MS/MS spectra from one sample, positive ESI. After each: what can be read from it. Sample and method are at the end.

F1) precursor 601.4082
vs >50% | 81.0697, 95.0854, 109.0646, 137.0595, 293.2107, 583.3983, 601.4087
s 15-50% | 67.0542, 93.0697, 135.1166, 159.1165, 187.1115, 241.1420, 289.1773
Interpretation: Ion formula C36H57O7+; adduct and structure open. Estimated probability 0.91. tR 7.6 min.
Peak assignments: 601.4087 = precursor; 583.3983 = C36H55O6+ loss of H2O; 293.2107 = C18H29O3+; 241.1420 = C13H21O4+; 187.1115 = C13H15O+; 159.1165 = C12H15+; 137.0595 = C8H9O2+; 135.1166 = C10H15+; 109.0646 = C7H9O+; 95.0854 = C7H11+; 93.0697 = C7H9+; 81.0697 = C6H9+; 67.0542 = C5H7+

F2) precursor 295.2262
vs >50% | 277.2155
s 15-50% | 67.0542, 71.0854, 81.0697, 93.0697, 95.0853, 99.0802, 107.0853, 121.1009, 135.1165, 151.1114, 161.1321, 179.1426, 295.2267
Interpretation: Ion formula C18H31O3+; adduct and structure open. Estimated probability 1.00. tR 7.7 min.
Peak assignments: 295.2267 = precursor; 277.2155 = C18H29O2+ loss of H2O; 179.1426 = C12H19O+ loss of C6H12O2; 161.1321 = C12H17+ loss of C6H14O3; 151.1114 = C10H15O+ loss of C8H16O2; 135.1165 = C10H15+ loss of C8H16O3; 107.0853 = C8H11+ loss of C10H20O3; 99.0802 = C6H11O+ loss of C12H20O2; 95.0853 = C7H11+; 93.0697 = C7H9+; 81.0697 = C6H9+; 71.0854 = C5H11+; 67.0542 = C5H7+

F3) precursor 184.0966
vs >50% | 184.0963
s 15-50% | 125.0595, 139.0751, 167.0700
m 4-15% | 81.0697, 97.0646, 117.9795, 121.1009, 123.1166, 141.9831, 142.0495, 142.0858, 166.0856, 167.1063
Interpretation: Ion formula C9H14NO3+; adduct and structure open. Estimated probability 1.00. tR 7.7 min.
Chance of each structure for C9H13NO3 [M+H]+: 3-Aipta, CC(=O)C1=C(O)C(C(C)C)NC1=O, p=0.18; none of these, p=0.82
Peak assignments: 184.0963 = precursor; 167.0700 = C9H11O3+ loss of NH3; 166.0856 = C9H12NO2+ loss of H2O; 142.0858 = C7H12NO2+ loss of C2H2O; 142.0495 = C6H8NO3+ loss of C3H6; 139.0751 = C8H11O2+ loss of CH3NO; 125.0595 = C7H9O2+ loss of C2H5NO; 97.0646 = C6H9O+ loss of C3H5NO2; 81.0697 = C6H9+ loss of C3H5NO3

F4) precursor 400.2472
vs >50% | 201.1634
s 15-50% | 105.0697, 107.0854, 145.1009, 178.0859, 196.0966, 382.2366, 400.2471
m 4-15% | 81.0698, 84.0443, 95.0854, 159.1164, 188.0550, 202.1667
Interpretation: [M+H]+ of Altersetin (C24H33NO4); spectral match. CC=CC=CC1C=CC2CC(C)CCC2C1(C)C(O)=C1C(=O)C(C(C)O)N=C1O Could also be CC=CC=CC1C=CC2CC(C)CCC2C1(C)C(=O)c1c(O)[nH]c(C(C)O)c1O. tR 7.7 min.
Peak assignments: 400.2471 = precursor; 382.2366 = C24H32NO3+ loss of H2O; 201.1634 = C15H21+ loss of C9H13NO4; 196.0966 = C10H14NO3+; 178.0859 = C10H12NO2+; 159.1164 = C12H15+; 145.1009 = C11H13+; 107.0854 = C8H11+; 105.0697 = C8H9+; 95.0854 = C7H11+; 84.0443 = C4H6NO+; 81.0698 = C6H9+

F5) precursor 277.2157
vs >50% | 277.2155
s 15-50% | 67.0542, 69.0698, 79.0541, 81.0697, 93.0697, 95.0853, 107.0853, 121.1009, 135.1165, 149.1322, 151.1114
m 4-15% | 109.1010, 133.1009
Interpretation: Ion formula C18H29O2+; adduct and structure open. Estimated probability 1.00. tR 7.7 min.
Peak assignments: 277.2155 = precursor; 151.1114 = C10H15O+ loss of C8H14O; 149.1322 = C11H17+ loss of C7H12O2; 135.1165 = C10H15+ loss of C8H14O2; 109.1010 = C8H13+ loss of C10H16O2; 107.0853 = C8H11+ loss of C10H18O2; 95.0853 = C7H11+ loss of C11H18O2; 93.0697 = C7H9+ loss of C11H20O2; 81.0697 = C6H9+ loss of C12H20O2; 79.0541 = C6H7+ loss of C12H22O2; 69.0698 = C5H9+; 67.0542 = C5H7+

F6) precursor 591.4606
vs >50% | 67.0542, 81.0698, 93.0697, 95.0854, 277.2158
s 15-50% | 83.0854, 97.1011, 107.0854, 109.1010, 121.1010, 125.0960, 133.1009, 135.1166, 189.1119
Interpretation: Ion formula C36H63O6+; adduct and structure open. Estimated probability 0.99. tR 7.7 min.
Peak assignments: 277.2158 = C18H29O2+; 189.1119 = C9H17O4+; 135.1166 = C10H15+; 125.0960 = C8H13O+; 109.1010 = C8H13+; 107.0854 = C8H11+; 97.1011 = C7H13+; 95.0854 = C7H11+; 93.0697 = C7H9+; 83.0854 = C6H11+; 81.0698 = C6H9+; 67.0542 = C5H7+

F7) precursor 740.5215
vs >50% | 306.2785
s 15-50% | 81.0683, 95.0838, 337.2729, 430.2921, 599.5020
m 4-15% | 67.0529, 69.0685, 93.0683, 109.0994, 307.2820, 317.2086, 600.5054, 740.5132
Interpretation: phosphatidylethanolamine; PE 36:4; C41H74NO8P; [M+H]+. tR 7.8 min.
Peak assignments: 740.5132 = precursor; 599.5020 = C39H67O4+ loss of C2H8NO4P; 430.2921 = C19H45NO7P+; 337.2729 = C21H37O3+; 306.2785 = C20H36NO+

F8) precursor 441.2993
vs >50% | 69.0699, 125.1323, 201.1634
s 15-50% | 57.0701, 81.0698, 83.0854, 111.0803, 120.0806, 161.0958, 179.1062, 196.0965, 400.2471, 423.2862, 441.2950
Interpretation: Level 4: C28H41O4+. tR 7.8 min.
Peak assignments: 441.2950 = precursor; 201.1634 = C15H21+; 179.1062 = C11H15O2+; 161.0958 = C11H13O+; 125.1323 = C9H17+; 111.0803 = C7H11O+; 83.0854 = C6H11+; 81.0698 = C6H9+; 69.0699 = C5H9+; 57.0701 = C4H9+

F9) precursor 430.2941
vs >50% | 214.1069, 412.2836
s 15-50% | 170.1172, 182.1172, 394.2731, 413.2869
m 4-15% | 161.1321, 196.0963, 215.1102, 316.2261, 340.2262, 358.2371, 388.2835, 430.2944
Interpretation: Level 2: C26H39NO4 | [M+H]+ | CCC(C)c1c(O)c(C(=O)C2C3C(C)CC(C)CC3C=CC2C2(C)OC2C)c(O)n1C A positional isomer or stereoisomer could give the same spectrum. May be an in-source fragment of F7. tR 7.8 min.
Peak assignments: 430.2944 = precursor; 412.2836 = C26H38NO3+ loss of H2O; 394.2731 = C26H36NO2+ loss of 2 H2O; 388.2835 = C24H38NO3+ loss of C2H2O; 358.2371 = C22H32NO3+ from *C1C=CC2CC(C)CC(C)C2C1C(=O)c1c(O)c(C(C)CC)n(C)c1O; 340.2262 = C22H30NO2+ loss of C4H10O2; 316.2261 = C20H30NO2+ loss of C6H10O2; 214.1069 = C10H16NO4+; 196.0963 = C10H14NO3+ from *C(=O)c1c(O)c(C(C)CC)n(C)c1O; 182.1172 = C10H16NO2+; 170.1172 = C9H16NO2+ from *c1c(O)c(C(C)CC)n(C)c1O; 161.1321 = C12H17+

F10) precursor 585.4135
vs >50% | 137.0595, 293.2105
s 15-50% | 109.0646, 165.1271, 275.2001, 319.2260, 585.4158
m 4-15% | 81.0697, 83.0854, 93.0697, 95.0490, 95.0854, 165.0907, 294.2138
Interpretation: Ion formula C36H57O6+; adduct and structure open. Estimated probability 0.96. tR 7.8 min.
Peak assignments: 585.4158 = precursor; 319.2260 = C20H31O3+; 293.2105 = C18H29O3+; 275.2001 = C18H27O2+; 165.1271 = C11H17O+; 165.0907 = C10H13O2+; 137.0595 = C8H9O2+; 109.0646 = C7H9O+; 95.0854 = C7H11+; 95.0490 = C6H7O+; 93.0697 = C7H9+; 83.0854 = C6H11+; 81.0697 = C6H9+

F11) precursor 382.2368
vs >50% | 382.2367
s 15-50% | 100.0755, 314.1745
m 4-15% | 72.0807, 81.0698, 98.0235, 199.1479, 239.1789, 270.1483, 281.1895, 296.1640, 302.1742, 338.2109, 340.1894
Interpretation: Ion formula C24H32NO3+; adduct and structure open. Estimated probability 1.00. tR 7.8 min.
Peak assignments: 382.2367 = precursor; 340.1894 = C21H26NO3+ loss of C3H6; 338.2109 = C22H28NO2+ loss of C2H4O; 314.1745 = C19H24NO3+ loss of C5H8; 302.1742 = C18H24NO3+ loss of C6H8; 296.1640 = C19H22NO2+ loss of C5H10O; 281.1895 = C20H25O+ loss of C4H7NO2; 270.1483 = C17H20NO2+ loss of C7H12O; 239.1789 = C18H23+ loss of C6H9NO3; 199.1479 = C15H19+ loss of C9H13NO3; 100.0755 = C5H10NO+; 98.0235 = C4H4NO2+; 81.0698 = C6H9+; 72.0807 = C4H10N+

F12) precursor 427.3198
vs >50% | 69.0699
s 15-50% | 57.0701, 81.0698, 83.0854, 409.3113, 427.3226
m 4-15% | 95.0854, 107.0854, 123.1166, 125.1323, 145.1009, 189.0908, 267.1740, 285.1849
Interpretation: Likely formula C28H42O3 ([M+H]+, ion C28H43O3+). Estimated probability 0.80. tR 7.8 min.
Chance of each structure for C28H42O3 [M+H]+: 5,8-Epidioxyergosta-6,9(11),22-trien-3-ol, CC(C)C(C)C=CC(C)C1CCC2C34C=CC5(CC(O)CCC5(C)C3=CCC12C)OO4, p=0.07; CC(C)C(C)C=CC(C)C1CCC2C3C(=O)C4OC45CC(O)CCC5(C)C3=CCC12C, p=0.06; none of these, p=0.87
Peak assignments: 427.3226 = precursor; 285.1849 = C19H25O2+ loss of C9H18O; 267.1740 = C19H23O+ loss of C9H20O2; 189.0908 = C12H13O2+; 145.1009 = C11H13+; 125.1323 = C9H17+; 123.1166 = C9H15+; 107.0854 = C8H11+; 95.0854 = C7H11+; 83.0854 = C6H11+; 81.0698 = C6H9+; 69.0699 = C5H9+; 57.0701 = C4H9+

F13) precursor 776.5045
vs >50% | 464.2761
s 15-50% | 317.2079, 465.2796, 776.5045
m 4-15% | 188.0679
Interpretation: No annotation. tR 7.8 min.

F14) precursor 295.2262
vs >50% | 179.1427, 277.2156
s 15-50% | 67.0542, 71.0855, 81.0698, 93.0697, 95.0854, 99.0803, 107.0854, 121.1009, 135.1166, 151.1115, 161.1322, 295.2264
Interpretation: Ion formula C18H31O3+; adduct and structure open. Estimated probability 1.00. tR 7.8 min.
Peak assignments: 295.2264 = precursor; 277.2156 = C18H29O2+ loss of H2O; 179.1427 = C12H19O+ loss of C6H12O2; 161.1322 = C12H17+ loss of C6H14O3; 151.1115 = C10H15O+ loss of C8H16O2; 135.1166 = C10H15+ loss of C8H16O3; 107.0854 = C8H11+ loss of C10H20O3; 99.0803 = C6H11O+ loss of C12H20O2; 95.0854 = C7H11+; 93.0697 = C7H9+; 81.0698 = C6H9+; 71.0855 = C5H11+; 67.0542 = C5H7+

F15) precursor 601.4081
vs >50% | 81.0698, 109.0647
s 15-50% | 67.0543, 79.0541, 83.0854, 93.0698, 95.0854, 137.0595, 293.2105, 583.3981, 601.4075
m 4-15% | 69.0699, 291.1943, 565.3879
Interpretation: Tentative composition C36H57O7+. Estimated probability 0.56. tR 7.8 min.
Peak assignments: 601.4075 = precursor; 583.3981 = C36H55O6+ loss of H2O; 565.3879 = C36H53O5+ loss of 2 H2O; 293.2105 = C18H29O3+; 291.1943 = C18H27O3+; 137.0595 = C8H9O2+; 109.0647 = C7H9O+; 95.0854 = C7H11+; 93.0698 = C7H9+; 83.0854 = C6H11+; 81.0698 = C6H9+; 79.0541 = C6H7+; 69.0699 = C5H9+; 67.0543 = C5H7+

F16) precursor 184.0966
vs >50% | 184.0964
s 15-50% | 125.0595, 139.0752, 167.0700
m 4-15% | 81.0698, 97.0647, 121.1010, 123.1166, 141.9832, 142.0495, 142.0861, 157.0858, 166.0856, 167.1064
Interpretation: Ion formula C9H14NO3+; adduct and structure open. Estimated probability 1.00. tR 7.8 min.
Chance of each structure for C9H13NO3 [M+H]+: 3-Aipta, CC(=O)C1=C(O)C(C(C)C)NC1=O, p=0.18; none of these, p=0.82
Peak assignments: 184.0964 = precursor; 167.0700 = C9H11O3+ loss of NH3; 166.0856 = C9H12NO2+ loss of H2O; 157.0858 = C8H13O3+ loss of HCN; 142.0861 = C7H12NO2+ loss of C2H2O; 142.0495 = C6H8NO3+ loss of C3H6; 139.0752 = C8H11O2+ loss of CH3NO; 125.0595 = C7H9O2+ loss of C2H5NO; 97.0647 = C6H9O+ loss of C3H5NO2; 81.0698 = C6H9+ loss of C3H5NO3

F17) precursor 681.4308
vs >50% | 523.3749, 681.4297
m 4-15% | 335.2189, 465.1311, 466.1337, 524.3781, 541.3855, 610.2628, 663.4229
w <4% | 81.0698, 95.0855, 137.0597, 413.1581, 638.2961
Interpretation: Unassigned. tR 7.9 min.

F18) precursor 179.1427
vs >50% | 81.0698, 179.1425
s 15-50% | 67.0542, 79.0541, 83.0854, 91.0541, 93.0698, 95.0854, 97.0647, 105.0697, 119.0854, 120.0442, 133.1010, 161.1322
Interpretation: Ion formula C12H19O+; adduct and structure open. Estimated probability 1.00. May be an in-source fragment of F14. tR 7.9 min.
Peak assignments: 179.1425 = precursor; 161.1322 = C12H17+ loss of H2O; 119.0854 = C9H11+ loss of C3H8O; 105.0697 = C8H9+ loss of C4H10O; 97.0647 = C6H9O+ loss of C6H10; 95.0854 = C7H11+ loss of C5H8O; 93.0698 = C7H9+ loss of C5H10O; 91.0541 = C7H7+ loss of C5H12O; 83.0854 = C6H11+ loss of C6H8O; 81.0698 = C6H9+ loss of C6H10O; 79.0541 = C6H7+ loss of C6H12O; 67.0542 = C5H7+ loss of C7H12O

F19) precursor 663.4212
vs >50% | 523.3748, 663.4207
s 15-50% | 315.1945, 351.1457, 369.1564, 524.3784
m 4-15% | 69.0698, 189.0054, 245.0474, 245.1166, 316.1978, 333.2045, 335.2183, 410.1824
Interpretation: No annotation. tR 7.9 min.

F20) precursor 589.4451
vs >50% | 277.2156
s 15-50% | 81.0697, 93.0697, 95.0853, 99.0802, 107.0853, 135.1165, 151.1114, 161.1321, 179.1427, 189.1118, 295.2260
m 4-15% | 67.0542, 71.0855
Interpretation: Ion formula C36H61O6+; adduct and structure open. Estimated probability 0.99. tR 7.9 min.
Peak assignments: 295.2260 = C18H31O3+; 277.2156 = C18H29O2+; 189.1118 = C9H17O4+; 179.1427 = C12H19O+; 161.1321 = C12H17+; 151.1114 = C10H15O+; 135.1165 = C10H15+; 107.0853 = C8H11+; 99.0802 = C6H11O+; 95.0853 = C7H11+; 93.0697 = C7H9+; 81.0697 = C6H9+; 71.0855 = C5H11+; 67.0542 = C5H7+

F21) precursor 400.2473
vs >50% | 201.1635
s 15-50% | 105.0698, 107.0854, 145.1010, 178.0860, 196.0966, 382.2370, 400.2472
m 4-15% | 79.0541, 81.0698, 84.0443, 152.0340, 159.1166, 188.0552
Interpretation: Formula C24H33NO4, ion [M+H]+. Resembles Altersetin (CC=CC=CC1C=CC2CC(C)CCC2C1(C)C(O)=C1C(=O)C(C(C)O)N=C1O) but not peak for peak; possibly an isomer. Alternative with the same formula: CC=CC=CC1C=CC2CC(C)CCC2C1(C)C(=O)c1c(O)[nH]c(C(C)O)c1O. tR 7.9 min.
Peak assignments: 400.2472 = precursor; 382.2370 = C24H32NO3+ loss of H2O; 201.1635 = C15H21+ loss of C9H13NO4; 196.0966 = C10H14NO3+; 178.0860 = C10H12NO2+; 159.1166 = C12H15+; 152.0340 = C7H6NO3+; 145.1010 = C11H13+; 107.0854 = C8H11+; 105.0698 = C8H9+; 84.0443 = C4H6NO+; 81.0698 = C6H9+; 79.0541 = C6H7+

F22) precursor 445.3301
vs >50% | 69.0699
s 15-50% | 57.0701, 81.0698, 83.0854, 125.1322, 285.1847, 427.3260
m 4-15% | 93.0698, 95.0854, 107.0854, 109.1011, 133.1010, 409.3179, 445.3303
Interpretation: Ion formula C28H45O4+; adduct and structure open. Estimated probability 1.00. tR 7.9 min.
Chance of each structure for C28H44O4 [M+H]+: CC(C)C(C)C=CC(C)C1CCC2C1(C)CCC1C23OOC2(CC(O)CCC12C)C1OC13, p=0.08; CC(C)C(C)C=CC(C)C1CCC2C1(C)CCC1C23OOC2(C=C3O)CC(O)CCC12C, p=0.03; none of these, p=0.89
Peak assignments: 445.3303 = precursor; 285.1847 = C19H25O2+ loss of C9H20O2; 125.1322 = C9H17+; 109.1011 = C8H13+; 107.0854 = C8H11+; 95.0854 = C7H11+; 93.0698 = C7H9+; 83.0854 = C6H11+; 81.0698 = C6H9+; 69.0699 = C5H9+; 57.0701 = C4H9+

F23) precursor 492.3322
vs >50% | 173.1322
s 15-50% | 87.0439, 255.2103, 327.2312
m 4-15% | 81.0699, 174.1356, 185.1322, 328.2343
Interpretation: Likely formula C28H42O6 ([M+NH4]+, ion C28H46NO6+). Class: Prenol lipids. Estimated probability 0.96. tR 7.9 min.
Chance of each structure for C28H42O6 [M+NH4]+: CC(=O)OCCOCCOCCOC(=O)C1(C)CCCC2(C)c3ccc(C(C)C)cc3CCC12 (in silico), p=0.21; none of these, p=0.79
Peak assignments: 327.2312 = C22H31O2+ loss of C6H15NO4; 255.2103 = C19H27+; 185.1322 = C14H17+; 173.1322 = C13H17+; 87.0439 = C4H7O2+; 81.0699 = C6H9+

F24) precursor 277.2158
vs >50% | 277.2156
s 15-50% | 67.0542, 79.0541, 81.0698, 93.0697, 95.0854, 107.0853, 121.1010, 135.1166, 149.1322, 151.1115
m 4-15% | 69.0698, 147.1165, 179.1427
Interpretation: Ion formula C18H29O2+; adduct and structure open. Estimated probability 1.00. tR 7.9 min.
Peak assignments: 277.2156 = precursor; 179.1427 = C12H19O+ loss of C6H10O; 151.1115 = C10H15O+ loss of C8H14O; 149.1322 = C11H17+ loss of C7H12O2; 147.1165 = C11H15+ loss of C7H14O2; 135.1166 = C10H15+ loss of C8H14O2; 107.0853 = C8H11+ loss of C10H18O2; 95.0854 = C7H11+ loss of C11H18O2; 93.0697 = C7H9+ loss of C11H20O2; 81.0698 = C6H9+ loss of C12H20O2; 79.0541 = C6H7+ loss of C12H22O2; 69.0698 = C5H9+; 67.0542 = C5H7+

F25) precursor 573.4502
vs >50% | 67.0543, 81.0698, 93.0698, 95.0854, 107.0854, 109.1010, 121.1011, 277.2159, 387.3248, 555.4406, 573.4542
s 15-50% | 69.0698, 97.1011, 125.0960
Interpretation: No confident match or formula. tR 7.9 min.

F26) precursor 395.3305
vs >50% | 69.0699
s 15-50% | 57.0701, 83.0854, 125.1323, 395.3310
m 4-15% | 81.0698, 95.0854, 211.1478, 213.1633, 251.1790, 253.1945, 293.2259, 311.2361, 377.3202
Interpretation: Likely formula C28H42O ([M+H]+, ion C28H43O+). Estimated probability 0.77. tR 7.9 min.
Chance of each structure: CC(C)C(C)C=CC(C)C1CC=C2C3=C(CCC21C)C1(C)CCC(O)CC1=CC3 as [M+H]+, p=0.34; Cerevisterol, CC(C)C(C)C=CC(C)C1CCC2C3=CC(O)C4(O)CC(O)CCC4(C)C3CCC21C as [M+H-2H2O]+, p=0.14; none of these, p=0.52
Peak assignments: 395.3310 = precursor; 377.3202 = C28H41+ loss of H2O; 311.2361 = C22H31O+ loss of C6H12; 293.2259 = C22H29+ loss of C6H14O; 253.1945 = C19H25+ loss of C9H18O; 251.1790 = C19H23+ loss of C9H20O; 213.1633 = C16H21+ loss of C12H22O; 211.1478 = C16H19+ loss of C12H24O; 125.1323 = C9H17+; 95.0854 = C7H11+; 83.0854 = C6H11+; 81.0698 = C6H9+; 69.0699 = C5H9+; 57.0701 = C4H9+

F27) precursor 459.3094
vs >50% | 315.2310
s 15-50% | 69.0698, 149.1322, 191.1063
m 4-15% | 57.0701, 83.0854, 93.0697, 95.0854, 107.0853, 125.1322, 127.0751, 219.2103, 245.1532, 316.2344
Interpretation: Ion formula C28H43O5+; adduct and structure open. Estimated probability 0.98. tR 7.9 min.
Peak assignments: 315.2310 = C21H31O2+ loss of C7H12O3; 245.1532 = C16H21O2+; 219.2103 = C16H27+; 191.1063 = C12H15O2+; 149.1322 = C11H17+; 127.0751 = C7H11O2+; 125.1322 = C9H17+; 107.0853 = C8H11+; 95.0854 = C7H11+; 93.0697 = C7H9+; 83.0854 = C6H11+; 69.0698 = C5H9+; 57.0701 = C4H9+

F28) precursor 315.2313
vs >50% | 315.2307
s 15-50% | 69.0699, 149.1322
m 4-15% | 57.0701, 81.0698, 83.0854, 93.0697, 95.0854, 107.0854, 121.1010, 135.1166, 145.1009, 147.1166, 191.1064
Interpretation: Ion formula C21H31O2+; adduct and structure open. Estimated probability 1.00. tR 7.9 min.
Peak assignments: 315.2307 = precursor; 191.1064 = C12H15O2+ loss of C9H16; 149.1322 = C11H17+ loss of C10H14O2; 147.1166 = C11H15+ loss of C10H16O2; 145.1009 = C11H13+ loss of C10H18O2; 135.1166 = C10H15+ loss of C11H16O2; 107.0854 = C8H11+; 95.0854 = C7H11+; 93.0697 = C7H9+; 83.0854 = C6H11+; 81.0698 = C6H9+; 69.0699 = C5H9+; 57.0701 = C4H9+

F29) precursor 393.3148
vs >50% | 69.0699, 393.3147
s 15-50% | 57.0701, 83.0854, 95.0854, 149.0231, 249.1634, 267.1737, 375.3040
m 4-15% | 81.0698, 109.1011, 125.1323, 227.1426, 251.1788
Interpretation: Ion formula C28H41O+; adduct and structure open. Estimated probability 0.96. tR 7.9 min.
Peak assignments: 393.3147 = precursor; 375.3040 = C28H39+ loss of H2O; 267.1737 = C19H23O+ loss of C9H18; 251.1788 = C19H23+ loss of C9H18O; 249.1634 = C19H21+ loss of C9H20O; 227.1426 = C16H19O+ loss of C12H22; 125.1323 = C9H17+; 109.1011 = C8H13+; 95.0854 = C7H11+; 83.0854 = C6H11+; 81.0698 = C6H9+; 69.0699 = C5H9+; 57.0701 = C4H9+

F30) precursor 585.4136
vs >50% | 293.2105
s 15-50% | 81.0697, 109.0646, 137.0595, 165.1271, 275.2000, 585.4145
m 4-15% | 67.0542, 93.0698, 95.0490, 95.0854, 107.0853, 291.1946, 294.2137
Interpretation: Ion formula C36H57O6+; adduct and structure open. Estimated probability 0.96. tR 8.0 min.
Peak assignments: 585.4145 = precursor; 293.2105 = C18H29O3+; 291.1946 = C18H27O3+; 275.2000 = C18H27O2+; 165.1271 = C11H17O+; 137.0595 = C8H9O2+; 109.0646 = C7H9O+; 107.0853 = C8H11+; 95.0854 = C7H11+; 95.0490 = C6H7O+; 93.0698 = C7H9+; 81.0697 = C6H9+; 67.0542 = C5H7+

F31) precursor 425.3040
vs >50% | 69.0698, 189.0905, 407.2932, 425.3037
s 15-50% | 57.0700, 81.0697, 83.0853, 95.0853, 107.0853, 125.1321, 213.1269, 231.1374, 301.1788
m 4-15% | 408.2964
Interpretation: Ion formula C28H41O3+; adduct and structure open. Estimated probability 1.00. tR 8.0 min.
Peak assignments: 425.3037 = precursor; 407.2932 = C28H39O2+ loss of H2O; 301.1788 = C19H25O3+ loss of C9H16; 231.1374 = C15H19O2+ loss of C13H22O; 213.1269 = C15H17O+; 189.0905 = C12H13O2+; 125.1321 = C9H17+; 107.0853 = C8H11+; 95.0853 = C7H11+; 83.0853 = C6H11+; 81.0697 = C6H9+; 69.0698 = C5H9+; 57.0700 = C4H9+

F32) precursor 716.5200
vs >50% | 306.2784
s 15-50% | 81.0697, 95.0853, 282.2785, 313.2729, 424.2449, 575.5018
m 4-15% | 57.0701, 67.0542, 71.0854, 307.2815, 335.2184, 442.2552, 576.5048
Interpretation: Ion formula C39H75NO8P+; adduct and structure open. Estimated probability 0.96. tR 8.0 min.
Peak assignments: 575.5018 = C37H67O4+ loss of C2H8NO4P; 442.2552 = C19H41NO8P+; 424.2449 = C19H39NO7P+; 313.2729 = C19H37O3+; 306.2784 = C20H36NO+; 282.2785 = C18H36NO+; 95.0853 = C7H11+; 81.0697 = C6H9+; 71.0854 = C5H11+; 67.0542 = C5H7+; 57.0701 = C4H9+

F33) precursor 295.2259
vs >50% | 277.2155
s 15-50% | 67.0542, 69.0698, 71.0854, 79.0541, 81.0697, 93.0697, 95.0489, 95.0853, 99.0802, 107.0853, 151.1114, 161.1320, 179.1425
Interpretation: Ion formula C18H31O3+; adduct and structure open. Estimated probability 1.00. tR 8.0 min.
Peak assignments: 277.2155 = C18H29O2+ loss of H2O; 179.1425 = C12H19O+ loss of C6H12O2; 161.1320 = C12H17+ loss of C6H14O3; 151.1114 = C10H15O+ loss of C8H16O2; 107.0853 = C8H11+ loss of C10H20O3; 99.0802 = C6H11O+ loss of C12H20O2; 95.0853 = C7H11+; 95.0489 = C6H7O+; 93.0697 = C7H9+; 81.0697 = C6H9+; 79.0541 = C6H7+; 71.0854 = C5H11+; 69.0698 = C5H9+; 67.0542 = C5H7+

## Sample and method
Source: Alternaria
Instrument: Q Exactive
Preparation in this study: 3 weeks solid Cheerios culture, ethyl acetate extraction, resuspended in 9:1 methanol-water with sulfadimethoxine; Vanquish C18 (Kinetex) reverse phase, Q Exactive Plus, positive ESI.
Time: 3 weeks
Material: fungal culture extract
Method: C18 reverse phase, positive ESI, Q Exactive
Extract: ethyl acetate
Study: Chemical and Genetic Fungal Diversity
Keywords: LCMS, ALTERNARIA
